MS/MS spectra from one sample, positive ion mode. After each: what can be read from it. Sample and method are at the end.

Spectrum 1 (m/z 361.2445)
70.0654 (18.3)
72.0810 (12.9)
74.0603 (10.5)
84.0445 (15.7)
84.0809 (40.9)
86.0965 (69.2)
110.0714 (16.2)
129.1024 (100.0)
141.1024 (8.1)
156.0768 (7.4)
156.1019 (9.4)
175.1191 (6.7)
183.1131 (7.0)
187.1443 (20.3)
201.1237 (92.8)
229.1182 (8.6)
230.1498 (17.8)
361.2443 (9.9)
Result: Likely formula C16H32N4O5 ([M+H]+, ion C16H33N4O5+). Likely class: Polypeptides. (p = 0.97). tR 0.5 min.
Annotated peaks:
- 361.2443 C16H33N4O5+ precursor
- 230.1498 C10H20N3O3+
- 229.1182 C10H17N2O4+
- 201.1237 C9H17N2O3+
- 187.1443 C9H19N2O2+
- 183.1131 C9H15N2O2+
- 175.1191 C6H15N4O2+
- 156.1019 C8H14NO2+
- 156.0768 C6H10N3O2+
- 141.1024 C7H13N2O+
- 129.1024 C6H13N2O+
- 110.0714 C5H8N3+
- 86.0965 C5H12N+
- 84.0809 C5H10N+
- 84.0445 C4H6NO+
- 74.0603 C3H8NO+
- 72.0810 C4H10N+
- 70.0654 C4H8N+

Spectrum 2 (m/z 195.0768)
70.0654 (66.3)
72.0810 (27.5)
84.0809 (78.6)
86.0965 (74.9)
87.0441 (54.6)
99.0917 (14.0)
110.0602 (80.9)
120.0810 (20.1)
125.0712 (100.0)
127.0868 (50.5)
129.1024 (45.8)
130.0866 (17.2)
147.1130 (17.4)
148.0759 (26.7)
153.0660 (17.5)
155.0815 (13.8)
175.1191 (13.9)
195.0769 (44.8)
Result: Composition C9H11N2O3+; not identified further. This ion alone may not settle the call. (p = 0.95). tR 0.4 min.
Annotated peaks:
- 195.0769 C9H11N2O3+ precursor
- 153.0660 C7H9N2O2+ (C2H2O lost)
- 125.0712 C6H9N2O+ (C3H2O2 lost)
- 120.0810 C8H10N+ (CHNO3 lost)
- 110.0602 C6H8NO+ (C3H3NO2 lost)
- 87.0441 C4H7O2+
- 70.0654 C4H8N+

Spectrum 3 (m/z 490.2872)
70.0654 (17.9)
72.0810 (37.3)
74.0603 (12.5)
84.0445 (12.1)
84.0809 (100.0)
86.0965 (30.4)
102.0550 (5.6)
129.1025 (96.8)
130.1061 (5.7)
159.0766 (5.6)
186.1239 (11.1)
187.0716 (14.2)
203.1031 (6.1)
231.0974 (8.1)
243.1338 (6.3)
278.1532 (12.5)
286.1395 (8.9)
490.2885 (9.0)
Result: Likely formula C21H39N5O8 ([M+H]+, ion C21H40N5O8+). (p = 0.93). tR 0.6 min.
Candidates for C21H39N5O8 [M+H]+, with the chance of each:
- 8% CC(C)CC(N)C(=O)NC(C(=O)NC(CCC(=O)O)C(=O)NC(CCCCN)C(=O)O)C(C)O (in silico)
- 5% CCC(C)C(N)C(=O)NC(C(=O)NC(CCC(=O)O)C(=O)NC(CCCCN)C(=O)O)C(C)O (in silico)
- 87% not listed
Annotated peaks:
- 490.2885 C21H40N5O8+ precursor
- 286.1395 C12H20N3O5+
- 243.1338 C11H19N2O4+
- 231.0974 C9H15N2O5+
- 203.1031 C8H15N2O4+
- 187.0716 C7H11N2O4+
- 186.1239 C8H16N3O2+
- 159.0766 C6H11N2O3+
- 129.1025 C6H13N2O+
- 102.0550 C4H8NO2+
- 86.0965 C5H12N+
- 84.0809 C5H10N+
- 84.0445 C4H6NO+
- 74.0603 C3H8NO+
- 72.0810 C4H10N+
- 70.0654 C4H8N+

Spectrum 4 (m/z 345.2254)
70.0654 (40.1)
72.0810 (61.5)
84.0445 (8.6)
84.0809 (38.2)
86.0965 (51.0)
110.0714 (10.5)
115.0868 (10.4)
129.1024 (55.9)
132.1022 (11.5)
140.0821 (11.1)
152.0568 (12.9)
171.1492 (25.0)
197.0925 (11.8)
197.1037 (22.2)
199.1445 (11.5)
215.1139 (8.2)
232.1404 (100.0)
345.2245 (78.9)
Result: Likely formula C14H28N6O4 ([M+H]+, ion C14H29N6O4+). (p = 0.71). tR 0.4 min.
Annotated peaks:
- 345.2245 C14H29N6O4+ precursor
- 232.1404 C8H18N5O3+
- 215.1139 C8H15N4O3+
- 199.1445 C10H19N2O2+
- 197.1037 C8H13N4O2+
- 197.0925 C9H13N2O3+
- 171.1492 C9H19N2O+
- 152.0568 C5H6N5O+
- 140.0821 C6H10N3O+
- 132.1022 C6H14NO2+
- 129.1024 C6H13N2O+
- 115.0868 C5H11N2O+
- 110.0714 C5H8N3+
- 86.0965 C5H12N+
- 84.0809 C5H10N+
- 84.0445 C4H6NO+
- 72.0810 C4H10N+
- 70.0654 C4H8N+

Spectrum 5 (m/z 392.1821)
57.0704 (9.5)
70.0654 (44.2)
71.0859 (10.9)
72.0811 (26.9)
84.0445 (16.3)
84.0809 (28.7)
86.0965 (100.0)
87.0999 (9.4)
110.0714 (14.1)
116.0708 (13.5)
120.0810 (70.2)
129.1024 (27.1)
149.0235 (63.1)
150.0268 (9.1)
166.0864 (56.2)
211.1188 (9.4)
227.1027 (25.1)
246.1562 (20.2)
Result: Likely formula C19H25N3O6 ([M+H]+, ion C19H26N3O6+). (p = 0.98). tR 0.6 min.
Candidates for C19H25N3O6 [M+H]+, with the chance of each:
- 10% Glu-Phe-Pro, NC(CCC(=O)O)C(=O)NC(Cc1ccccc1)C(=O)N1CCCC1C(=O)O
- 90% not listed
Annotated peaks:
- 227.1027 C10H15N2O4+
- 166.0864 C9H12NO2+
- 149.0235 C8H5O3+
- 129.1024 C6H13N2O+
- 120.0810 C8H10N+
- 116.0708 C5H10NO2+
- 110.0714 C5H8N3+
- 86.0965 C5H12N+
- 84.0809 C5H10N+
- 84.0445 C4H6NO+
- 72.0811 C4H10N+
- 71.0859 C5H11+
- 70.0654 C4H8N+
- 57.0704 C4H9+

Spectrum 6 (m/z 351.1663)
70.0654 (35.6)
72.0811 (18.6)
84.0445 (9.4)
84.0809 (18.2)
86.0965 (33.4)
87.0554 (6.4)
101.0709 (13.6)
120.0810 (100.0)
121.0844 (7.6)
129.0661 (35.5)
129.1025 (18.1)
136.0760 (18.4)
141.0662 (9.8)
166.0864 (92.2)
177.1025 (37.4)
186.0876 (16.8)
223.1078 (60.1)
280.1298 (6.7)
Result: Likely formula C16H22N4O5 ([M+H]+, ion C16H23N4O5+). Likely class: Polypeptides. (p = 0.98). tR 1.3 min.
Candidates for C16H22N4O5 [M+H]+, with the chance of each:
- 20% CC(N)C(=O)NCC(=O)NCC(=O)NC(Cc1ccccc1)C(=O)O (in silico)
- 80% not listed
Annotated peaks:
- 280.1298 C13H18N3O4+ (C3H5NO lost)
- 223.1078 C11H15N2O3+
- 186.0876 C7H12N3O3+
- 177.1025 C10H13N2O+
- 166.0864 C9H12NO2+
- 141.0662 C6H9N2O2+
- 136.0760 C8H10NO+
- 129.1025 C6H13N2O+
- 129.0661 C5H9N2O2+
- 120.0810 C8H10N+
- 101.0709 C4H9N2O+
- 87.0554 C3H7N2O+
- 86.0965 C5H12N+
- 84.0809 C5H10N+
- 84.0445 C4H6NO+
- 72.0811 C4H10N+
- 70.0654 C4H8N+

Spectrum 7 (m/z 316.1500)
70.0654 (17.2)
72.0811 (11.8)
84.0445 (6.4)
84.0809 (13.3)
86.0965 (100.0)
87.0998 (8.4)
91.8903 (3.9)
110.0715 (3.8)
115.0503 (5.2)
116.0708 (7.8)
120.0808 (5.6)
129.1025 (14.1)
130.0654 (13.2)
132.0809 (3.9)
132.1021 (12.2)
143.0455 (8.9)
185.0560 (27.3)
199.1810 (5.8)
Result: Likely formula C13H21N3O6 ([M+H]+, ion C13H22N3O6+). Likely class: Carboxylic acids and derivatives. (p = 0.95). tR 1.6 min.
Annotated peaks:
- 185.0560 C7H9N2O4+
- 143.0455 C5H7N2O3+
- 132.1021 C6H14NO2+
- 130.0654 C9H8N+
- 129.1025 C6H13N2O+
- 120.0808 C8H10N+
- 116.0708 C5H10NO2+
- 115.0503 C4H7N2O2+
- 86.0965 C5H12N+
- 84.0809 C5H10N+
- 84.0445 C4H6NO+
- 72.0811 C4H10N+
- 70.0654 C4H8N+

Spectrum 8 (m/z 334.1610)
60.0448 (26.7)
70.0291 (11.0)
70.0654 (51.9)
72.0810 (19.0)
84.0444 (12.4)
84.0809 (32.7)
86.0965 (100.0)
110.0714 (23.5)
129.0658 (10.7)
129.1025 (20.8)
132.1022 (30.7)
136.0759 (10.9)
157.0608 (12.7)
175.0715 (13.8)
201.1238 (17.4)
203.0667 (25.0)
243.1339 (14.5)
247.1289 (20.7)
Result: Likely formula C13H23N3O7 ([M+H]+, ion C13H24N3O7+). Likely class: Polypeptides. (p = 0.98). tR 0.8 min.
Annotated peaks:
- 247.1289 C10H19N2O5+ (C3H5NO2 lost)
- 243.1339 C11H19N2O4+ (C2H5NO3 lost)
- 203.0667 C7H11N2O5+
- 201.1238 C9H17N2O3+
- 175.0715 C6H11N2O4+
- 157.0608 C6H9N2O3+
- 136.0759 C8H10NO+
- 132.1022 C6H14NO2+
- 129.1025 C6H13N2O+
- 129.0658 C5H9N2O2+
- 110.0714 C5H8N3+
- 86.0965 C5H12N+
- 84.0809 C5H10N+
- 84.0444 C4H6NO+
- 72.0810 C4H10N+
- 70.0654 C4H8N+
- 70.0291 C3H4NO+
- 60.0448 C2H6NO+

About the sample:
Species: Clostridium scindens
Instrument: Q Exactive
Preparation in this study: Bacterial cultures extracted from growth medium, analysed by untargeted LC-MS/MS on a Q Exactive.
This injection: strain: G000154505 | Clostridium scindens ATCC 35704; treatment: no bile acids (control); material: bacterial culture; time: 72 h
Project: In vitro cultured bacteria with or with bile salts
